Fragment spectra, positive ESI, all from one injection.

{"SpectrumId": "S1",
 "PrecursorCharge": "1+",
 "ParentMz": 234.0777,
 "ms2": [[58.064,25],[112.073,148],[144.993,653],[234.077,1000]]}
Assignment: C7H17NNaO4S+; most likely C7H17NO4S as [M+Na]+. No structure assigned. Confidence 0.99. RT = 18.1 min.
Possible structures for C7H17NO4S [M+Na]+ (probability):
- 0.37 C[N+](C)(CCO)CCCS(=O)(=O)[O-]
- 0.63 something else
Annotated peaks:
- 234.077 C7H17NNaO4S+ (precursor)
- 144.993 C3H6NaO3S+ (C4H11NO lost)
- 112.073 C4H11NNaO+

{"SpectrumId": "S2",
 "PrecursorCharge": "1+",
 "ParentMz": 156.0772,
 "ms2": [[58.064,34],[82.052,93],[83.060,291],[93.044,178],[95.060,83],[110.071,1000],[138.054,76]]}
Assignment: [M+H]+, C6H9N3O2, NC(Cc1cnc[nH]1)C(=O)O, histidine [level 2]. RT = 18.2 min.
Annotated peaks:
- 110.071 C5H8N3+ histidine immonium
- 95.060 C5H7N2+ (CH3NO2 lost)
- 93.044 C5H5N2+ (CH5NO2 lost)
- 83.060 C4H7N2+ (C2H3NO2 lost)

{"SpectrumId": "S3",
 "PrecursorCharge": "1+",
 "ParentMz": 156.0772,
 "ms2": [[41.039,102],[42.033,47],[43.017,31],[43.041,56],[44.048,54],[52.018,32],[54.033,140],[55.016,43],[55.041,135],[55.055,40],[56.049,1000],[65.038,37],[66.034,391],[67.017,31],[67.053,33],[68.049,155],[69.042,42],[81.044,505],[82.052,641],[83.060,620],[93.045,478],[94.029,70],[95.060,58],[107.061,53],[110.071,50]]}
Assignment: [M+H]+, C6H9N3O2, C(N)(Cc1cnc[nH]1)C(=O)O, histidine [level 2]. RT = 18.2 min.
Annotated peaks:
- 110.071 C5H8N3+ histidine immonium
- 95.060 C5H7N2+ (CH3NO2 lost)
- 93.045 C5H5N2+ (CH5NO2 lost)
- 83.060 C4H7N2+ (C2H3NO2 lost)
- 81.044 C4H5N2+ (C2H5NO2 lost)
- 68.049 C4H6N+ (C2H4N2O2 lost)
- 66.034 C4H4N+ (C2H6N2O2 lost)
- 56.049 C3H6N+

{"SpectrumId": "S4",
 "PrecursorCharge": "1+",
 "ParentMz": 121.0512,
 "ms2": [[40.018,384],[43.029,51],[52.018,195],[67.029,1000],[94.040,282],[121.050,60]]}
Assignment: [M+H]+ of Purine (C5H4N4); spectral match. [nH]1cnc2cncnc12. RT = 18.2 min.
Annotated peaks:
- 121.050 C5H5N4+ (precursor)
- 94.040 C4H4N3+ (HCN lost)
- 67.029 C3H3N2+ (C2H2N2 lost)
- 52.018 C3H2N+ (C2H3N3 lost)
- 40.018 C2H2N+ (C3H3N3 lost)

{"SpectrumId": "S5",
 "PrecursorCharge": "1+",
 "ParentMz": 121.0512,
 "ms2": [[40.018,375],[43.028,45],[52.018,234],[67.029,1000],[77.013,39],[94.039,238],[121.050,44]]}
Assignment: Putatively Purine (C5H4N4, [M+H]+): c1ncc2nc[nH]c2n1. RT = 18.3 min.
Annotated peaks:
- 121.050 C5H5N4+ (precursor)
- 94.039 C4H4N3+ (HCN lost)
- 67.029 C3H3N2+ (C2H2N2 lost)
- 52.018 C3H2N+ (C2H3N3 lost)
- 40.018 C2H2N+ (C3H3N3 lost)

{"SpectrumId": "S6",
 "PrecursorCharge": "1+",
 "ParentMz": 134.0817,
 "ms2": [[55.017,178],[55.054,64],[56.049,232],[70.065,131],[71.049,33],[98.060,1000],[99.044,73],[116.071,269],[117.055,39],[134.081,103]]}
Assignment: C5H12NO3+; most likely C5H11NO3 as [M+H]+. No structure assigned. Confidence 0.99. RT = 18.3 min.
Possible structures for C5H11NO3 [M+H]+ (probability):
- 0.09 5-amino-4-hydroxypentanoic acid, NCC(O)CCC(=O)O
- 0.05 4-amino-5-hydroxypentanoic acid, NC(CO)CCC(=O)O
- 0.86 something else
Annotated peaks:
- 134.081 C5H12NO3+ (precursor)
- 116.071 C5H10NO2+ (H2O lost)
- 99.044 C5H7O2+ (H2O + NH3 lost)
- 98.060 C5H8NO+ (2 H2O lost)
- 70.065 C4H8N+ (CH2O2 + H2O lost)
- 56.049 C3H6N+ (C2H6O3 lost)
- 55.054 C4H7+ (CH5NO3 lost)
- 55.017 C3H3O+ (C2H9NO2 lost)

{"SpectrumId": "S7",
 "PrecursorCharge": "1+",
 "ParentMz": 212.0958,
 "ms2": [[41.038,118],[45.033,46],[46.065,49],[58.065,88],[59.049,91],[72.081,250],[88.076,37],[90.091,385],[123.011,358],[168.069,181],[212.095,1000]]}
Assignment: Composition C7H18NO4S+; not identified further. Likely class: Organic sulfonic acids and derivatives. Confidence 1.00. RT = 18.4 min.
Annotated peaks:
- 212.095 C7H18NO4S+ (precursor)
- 168.069 C5H14NO3S+ (C2H4O lost)
- 123.011 C3H7O3S+ (C4H11NO lost)
- 90.091 C4H12NO+
- 88.076 C4H10NO+
- 72.081 C4H10N+
- 59.049 C3H7O+
- 58.065 C3H8N+
- 46.065 C2H8N+
- 45.033 C2H5O+
- 41.038 C3H5+

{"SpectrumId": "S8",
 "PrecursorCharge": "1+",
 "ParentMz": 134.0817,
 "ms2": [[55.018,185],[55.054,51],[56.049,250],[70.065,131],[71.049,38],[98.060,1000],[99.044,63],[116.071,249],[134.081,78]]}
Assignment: C5H12NO3+; most likely C5H11NO3 as [M+H]+. No structure assigned. Confidence 0.99. RT = 18.4 min.
Possible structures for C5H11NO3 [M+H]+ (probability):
- 0.09 5-amino-4-hydroxypentanoic acid, NCC(O)CCC(=O)O
- 0.05 4-amino-5-hydroxypentanoic acid, NC(CO)CCC(=O)O
- 0.86 something else
Annotated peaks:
- 134.081 C5H12NO3+ (precursor)
- 116.071 C5H10NO2+ (H2O lost)
- 99.044 C5H7O2+ (H2O + NH3 lost)
- 98.060 C5H8NO+ (2 H2O lost)
- 70.065 C4H8N+ (CH2O2 + H2O lost)
- 56.049 C3H6N+ (C2H6O3 lost)
- 55.054 C4H7+ (CH5NO3 lost)
- 55.018 C3H3O+ (C2H9NO2 lost)

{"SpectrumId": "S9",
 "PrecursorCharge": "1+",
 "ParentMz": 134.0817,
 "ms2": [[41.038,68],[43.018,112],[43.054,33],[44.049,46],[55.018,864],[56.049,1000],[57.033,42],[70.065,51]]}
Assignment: Composition C5H12NO3+; not identified further. Confidence 1.00. RT = 18.4 min.
Annotated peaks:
- 70.065 C4H8N+ (CH2O2 + H2O lost)
- 57.033 C3H5O+ (C2H7NO2 lost)
- 56.049 C3H6N+ (C2H6O3 lost)
- 55.018 C3H3O+ (C2H9NO2 lost)
- 44.049 C2H6N+ (C3H6O3 lost)
- 43.018 C2H3O+ (C3H9NO2 lost)
- 41.038 C3H5+ (C2H7NO3 lost)

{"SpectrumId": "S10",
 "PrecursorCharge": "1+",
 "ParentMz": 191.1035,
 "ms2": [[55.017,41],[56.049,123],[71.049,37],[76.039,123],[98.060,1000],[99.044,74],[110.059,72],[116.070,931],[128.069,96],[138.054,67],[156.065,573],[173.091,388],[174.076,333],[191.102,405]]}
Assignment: C7H15N2O4+; most likely C7H14N2O4 as [M+H]+. No structure assigned. Likely class: Carboxylic acids and derivatives. Confidence 1.00. RT = 18.5 min.
Possible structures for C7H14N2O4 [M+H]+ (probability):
- 0.11 NCC(O)CCC(=O)NCC(=O)O (in silico)
- 0.89 something else
Annotated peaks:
- 191.102 C7H15N2O4+ (precursor)
- 174.076 C7H12NO4+ (NH3 lost)
- 173.091 C7H13N2O3+ (H2O lost)
- 156.065 C7H10NO3+ (H2O + NH3 lost)
- 128.069 C6H10NO2+ (CH5NO2 lost)
- 116.070 C5H10NO2+ (C2H5NO2 lost)
- 110.059 C6H8NO+ (CH7NO3 lost)
- 99.044 C5H7O2+ (C2H8N2O2 lost)
- 98.060 C5H8NO+ (C2H7NO3 lost)
- 76.039 C2H6NO2+
- 56.049 C3H6N+
- 55.017 C3H3O+

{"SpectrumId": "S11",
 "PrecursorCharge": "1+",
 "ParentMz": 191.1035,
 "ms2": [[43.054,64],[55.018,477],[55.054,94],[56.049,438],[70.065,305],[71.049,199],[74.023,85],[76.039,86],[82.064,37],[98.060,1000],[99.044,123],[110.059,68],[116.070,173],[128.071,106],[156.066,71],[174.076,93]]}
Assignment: C7H15N2O4+; most likely C7H14N2O4 as [M+H]+. No structure assigned. Likely class: Carboxylic acids and derivatives. Confidence 1.00. RT = 18.5 min.
Possible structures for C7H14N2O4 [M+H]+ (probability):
- 0.14 NCC(O)CCC(=O)NCC(=O)O (in silico)
- 0.86 something else
Annotated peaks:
- 174.076 C7H12NO4+ (NH3 lost)
- 156.066 C7H10NO3+ (H2O + NH3 lost)
- 128.071 C6H10NO2+ (CH5NO2 lost)
- 116.070 C5H10NO2+ (C2H5NO2 lost)
- 110.059 C6H8NO+ (CH7NO3 lost)
- 99.044 C5H7O2+ (C2H8N2O2 lost)
- 98.060 C5H8NO+ (C2H7NO3 lost)
- 76.039 C2H6NO2+
- 74.023 C2H4NO2+
- 71.049 C4H7O+
- 70.065 C4H8N+
- 56.049 C3H6N+
- 55.054 C4H7+
- 55.018 C3H3O+
- 43.054 C3H7+

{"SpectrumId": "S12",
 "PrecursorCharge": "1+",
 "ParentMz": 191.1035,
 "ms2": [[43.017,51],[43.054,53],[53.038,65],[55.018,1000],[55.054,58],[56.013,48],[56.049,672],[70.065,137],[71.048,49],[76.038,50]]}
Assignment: C7H15N2O4+; most likely C7H14N2O4 as [M+H]+. No structure assigned. Confidence 0.99. RT = 18.6 min.
Annotated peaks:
- 76.038 C2H6NO2+
- 71.048 C4H7O+
- 70.065 C4H8N+
- 56.049 C3H6N+
- 56.013 C2H2NO+
- 55.054 C4H7+
- 55.018 C3H3O+
- 53.038 C4H5+
- 43.054 C3H7+
- 43.017 C2H3O+

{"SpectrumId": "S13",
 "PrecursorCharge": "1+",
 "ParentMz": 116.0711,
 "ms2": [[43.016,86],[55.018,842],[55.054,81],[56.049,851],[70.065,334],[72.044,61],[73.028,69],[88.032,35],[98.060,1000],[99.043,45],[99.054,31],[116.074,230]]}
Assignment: Composition C5H10NO2+; not identified further. Confidence 1.00. RT = 18.6 min.
Annotated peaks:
- 98.060 C5H8NO+ (H2O lost)
- 73.028 C3H5O2+ (C2H5N lost)
- 72.044 C3H6NO+ (C2H4O lost)
- 70.065 C4H8N+ (CH2O2 lost)
- 56.049 C3H6N+ (C2H4O2 lost)
- 55.054 C4H7+ (CH3NO2 lost)
- 55.018 C3H3O+ (C2H7NO lost)

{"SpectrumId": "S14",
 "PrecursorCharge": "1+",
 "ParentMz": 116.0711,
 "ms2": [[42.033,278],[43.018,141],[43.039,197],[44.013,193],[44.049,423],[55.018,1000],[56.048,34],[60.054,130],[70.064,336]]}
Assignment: C5H10NO2+; most likely C5H9NO2 as [M+H]+. No structure assigned. Confidence 0.91. RT = 18.6 min.
Annotated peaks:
- 70.064 C4H8N+ (CH2O2 lost)
- 55.018 C3H3O+ (C2H7NO lost)
- 44.049 C2H6N+ (C3H4O2 lost)
- 44.013 CH2NO+ (C4H8O lost)
- 43.018 C2H3O+ (C3H7NO lost)
- 42.033 C2H4N+ (C3H6O2 lost)

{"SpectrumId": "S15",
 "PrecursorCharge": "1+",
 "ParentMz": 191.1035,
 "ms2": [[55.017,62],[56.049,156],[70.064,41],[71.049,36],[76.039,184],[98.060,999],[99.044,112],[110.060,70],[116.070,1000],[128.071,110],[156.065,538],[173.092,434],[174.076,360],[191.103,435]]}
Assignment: C7H15N2O4+; most likely C7H14N2O4 as [M+H]+. No structure assigned. Likely class: Carboxylic acids and derivatives. Confidence 1.00. RT = 18.6 min.
Possible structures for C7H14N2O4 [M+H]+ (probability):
- 0.11 NCC(O)CCC(=O)NCC(=O)O (in silico)
- 0.89 something else
Annotated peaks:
- 191.103 C7H15N2O4+ (precursor)
- 174.076 C7H12NO4+ (NH3 lost)
- 173.092 C7H13N2O3+ (H2O lost)
- 156.065 C7H10NO3+ (H2O + NH3 lost)
- 128.071 C6H10NO2+ (CH5NO2 lost)
- 116.070 C5H10NO2+ (C2H5NO2 lost)
- 110.060 C6H8NO+ (CH7NO3 lost)
- 99.044 C5H7O2+ (C2H8N2O2 lost)
- 98.060 C5H8NO+ (C2H7NO3 lost)
- 76.039 C2H6NO2+
- 70.064 C4H8N+
- 56.049 C3H6N+
- 55.017 C3H3O+

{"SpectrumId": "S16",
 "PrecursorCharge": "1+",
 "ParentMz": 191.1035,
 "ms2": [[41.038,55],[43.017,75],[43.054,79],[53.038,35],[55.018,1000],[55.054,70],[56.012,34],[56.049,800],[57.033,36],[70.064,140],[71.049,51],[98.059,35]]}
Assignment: C7H15N2O4+; most likely C7H14N2O4 as [M+H]+. No structure assigned. Confidence 0.99. RT = 18.6 min.
Annotated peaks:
- 71.049 C4H7O+
- 70.064 C4H8N+
- 56.049 C3H6N+
- 55.054 C4H7+
- 55.018 C3H3O+
- 43.054 C3H7+
- 43.017 C2H3O+
- 41.038 C3H5+

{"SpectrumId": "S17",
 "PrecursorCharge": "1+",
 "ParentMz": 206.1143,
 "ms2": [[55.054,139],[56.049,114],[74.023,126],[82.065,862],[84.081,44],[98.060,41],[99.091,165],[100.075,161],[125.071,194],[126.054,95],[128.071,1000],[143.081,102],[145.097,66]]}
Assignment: C7H16N3O4+; most likely C7H15N3O4 as [M+H]+. No structure assigned. Confidence 0.98. RT = 18.7 min.
Possible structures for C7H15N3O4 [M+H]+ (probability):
- 0.17 2-amino-6-(carbamoylamino)-4-hydroxyhexanoic acid, NC(=O)NCCC(O)CC(N)C(=O)O
- 0.14 2-amino-6-(carbamoylamino)-5-hydroxyhexanoic acid, NC(=O)NCC(O)CCC(N)C(=O)O (in silico)
- 0.69 something else
Annotated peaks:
- 145.097 C6H13N2O2+ (CH3NO2 lost)
- 143.081 C6H11N2O2+ (CH5NO2 lost)
- 128.071 C6H10NO2+ (CH6N2O2 lost)
- 126.054 C6H8NO2+ (CH8N2O2 lost)
- 125.071 C6H9N2O+ (CH7NO3 lost)
- 100.075 C5H10NO+
- 99.091 C5H11N2+
- 98.060 C5H8NO+
- 84.081 C5H10N+
- 82.065 C5H8N+
- 74.023 C2H4NO2+
- 56.049 C3H6N+
- 55.054 C4H7+

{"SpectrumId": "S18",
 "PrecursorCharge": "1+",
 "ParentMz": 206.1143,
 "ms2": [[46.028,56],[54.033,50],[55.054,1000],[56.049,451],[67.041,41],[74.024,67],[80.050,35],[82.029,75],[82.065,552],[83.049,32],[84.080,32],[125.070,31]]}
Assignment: C7H16N3O4+; most likely C7H15N3O4 as [M+H]+. No structure assigned. Likely class: Carboxylic acids and derivatives. Confidence 0.95. RT = 18.7 min.
Possible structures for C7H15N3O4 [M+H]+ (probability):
- 0.05 2-amino-6-(carbamoylamino)-4-hydroxyhexanoic acid, NC(=O)NCCC(O)CC(N)C(=O)O
- 0.04 NC(CCCC(N)C(=O)NO)C(=O)O (in silico)
- 0.04 2-amino-6-(carbamoylamino)-5-hydroxyhexanoic acid, NC(=O)NCC(O)CCC(N)C(=O)O (in silico)
- 0.03 NC(=O)N(O)CCCCC(N)C(=O)O (in silico)
- 0.84 something else
Annotated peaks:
- 82.065 C5H8N+
- 82.029 C4H4NO+
- 74.024 C2H4NO2+
- 56.049 C3H6N+
- 55.054 C4H7+
- 46.028 CH4NO+

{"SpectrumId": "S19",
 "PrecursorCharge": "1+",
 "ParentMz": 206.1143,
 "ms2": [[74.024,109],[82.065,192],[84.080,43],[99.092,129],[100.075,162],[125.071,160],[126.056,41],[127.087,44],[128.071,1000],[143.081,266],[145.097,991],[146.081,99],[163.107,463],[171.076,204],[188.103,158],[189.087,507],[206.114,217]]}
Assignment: C7H16N3O4+; most likely C7H15N3O4 as [M+H]+. No structure assigned. Likely class: Carboxylic acids and derivatives. Confidence 0.99. RT = 18.7 min.
Possible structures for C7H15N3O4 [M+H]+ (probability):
- 0.17 2-amino-6-(carbamoylamino)-4-hydroxyhexanoic acid, NC(=O)NCCC(O)CC(N)C(=O)O
- 0.14 2-amino-6-(carbamoylamino)-5-hydroxyhexanoic acid, NC(=O)NCC(O)CCC(N)C(=O)O (in silico)
- 0.69 something else
Annotated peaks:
- 206.114 C7H16N3O4+ (precursor)
- 189.087 C7H13N2O4+ (NH3 lost)
- 188.103 C7H14N3O3+ (H2O lost)
- 171.076 C7H11N2O3+ (H2O + NH3 lost)
- 163.107 C6H15N2O3+ (HNCO lost)
- 146.081 C6H12NO3+ (CH4N2O lost)
- 145.097 C6H13N2O2+ (CH3NO2 lost)
- 143.081 C6H11N2O2+ (CH5NO2 lost)
- 128.071 C6H10NO2+ (CH6N2O2 lost)
- 127.087 C6H11N2O+ (CH5NO3 lost)
- 126.056 C6H8NO2+ (CH8N2O2 lost)
- 125.071 C6H9N2O+ (CH7NO3 lost)
- 100.075 C5H10NO+
- 99.092 C5H11N2+
- 84.080 C5H10N+
- 82.065 C5H8N+
- 74.024 C2H4NO2+

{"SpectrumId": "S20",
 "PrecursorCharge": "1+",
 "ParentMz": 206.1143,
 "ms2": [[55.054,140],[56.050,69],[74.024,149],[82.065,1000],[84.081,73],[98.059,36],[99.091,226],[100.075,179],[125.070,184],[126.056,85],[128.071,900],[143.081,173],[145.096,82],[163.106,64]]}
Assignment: C7H16N3O4+; most likely C7H15N3O4 as [M+H]+. No structure assigned. Likely class: Carboxylic acids and derivatives. Confidence 0.98. RT = 18.7 min.
Possible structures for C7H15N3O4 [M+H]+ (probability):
- 0.17 2-amino-6-(carbamoylamino)-4-hydroxyhexanoic acid, NC(=O)NCCC(O)CC(N)C(=O)O
- 0.14 2-amino-6-(carbamoylamino)-5-hydroxyhexanoic acid, NC(=O)NCC(O)CCC(N)C(=O)O (in silico)
- 0.69 something else
Annotated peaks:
- 145.096 C6H13N2O2+ (CH3NO2 lost)
- 143.081 C6H11N2O2+ (CH5NO2 lost)
- 128.071 C6H10NO2+ (CH6N2O2 lost)
- 126.056 C6H8NO2+ (CH8N2O2 lost)
- 125.070 C6H9N2O+ (CH7NO3 lost)
- 100.075 C5H10NO+
- 99.091 C5H11N2+
- 84.081 C5H10N+
- 82.065 C5H8N+
- 74.024 C2H4NO2+
- 56.050 C3H6N+
- 55.054 C4H7+

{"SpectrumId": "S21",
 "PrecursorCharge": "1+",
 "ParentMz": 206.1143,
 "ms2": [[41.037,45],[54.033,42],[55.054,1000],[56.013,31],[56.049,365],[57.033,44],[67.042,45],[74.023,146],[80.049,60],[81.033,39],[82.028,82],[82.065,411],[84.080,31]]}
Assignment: C7H16N3O4+; most likely C7H15N3O4 as [M+H]+. No structure assigned. Likely class: Carboxylic acids and derivatives. Confidence 0.95. RT = 18.7 min.
Possible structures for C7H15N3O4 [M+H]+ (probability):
- 0.05 2-amino-6-(carbamoylamino)-4-hydroxyhexanoic acid, NC(=O)NCCC(O)CC(N)C(=O)O
- 0.04 NC(CCCC(N)C(=O)NO)C(=O)O (in silico)
- 0.04 2-amino-6-(carbamoylamino)-5-hydroxyhexanoic acid, NC(=O)NCC(O)CCC(N)C(=O)O (in silico)
- 0.03 NC(=O)N(O)CCCCC(N)C(=O)O (in silico)
- 0.84 something else
Annotated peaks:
- 82.065 C5H8N+
- 82.028 C4H4NO+
- 80.049 C5H6N+
- 74.023 C2H4NO2+
- 57.033 C3H5O+
- 56.049 C3H6N+
- 55.054 C4H7+
- 54.033 C3H4N+

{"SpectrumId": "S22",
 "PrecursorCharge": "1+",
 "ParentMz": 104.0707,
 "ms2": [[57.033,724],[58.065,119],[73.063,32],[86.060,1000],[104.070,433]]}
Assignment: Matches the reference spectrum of 3-aminoisobutanoic acid. Formula C4H9NO2, ion [M+H]+, structure CC(CN)C(=O)O. RT = 18.7 min.
Annotated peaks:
- 104.070 C4H10NO2+ (precursor)
- 86.060 C4H8NO+ (H2O lost)
- 57.033 C3H5O+ (CH5NO lost)

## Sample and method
Organism: Mus musculus
Acquired on: Agilent 6545 series quadrupole
Preparation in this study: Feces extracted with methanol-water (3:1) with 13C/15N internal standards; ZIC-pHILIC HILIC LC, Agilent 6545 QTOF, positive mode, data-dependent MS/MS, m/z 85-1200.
Mouse group: A
Time: day 5
Strain: C57BL/6
Material: feces
Study: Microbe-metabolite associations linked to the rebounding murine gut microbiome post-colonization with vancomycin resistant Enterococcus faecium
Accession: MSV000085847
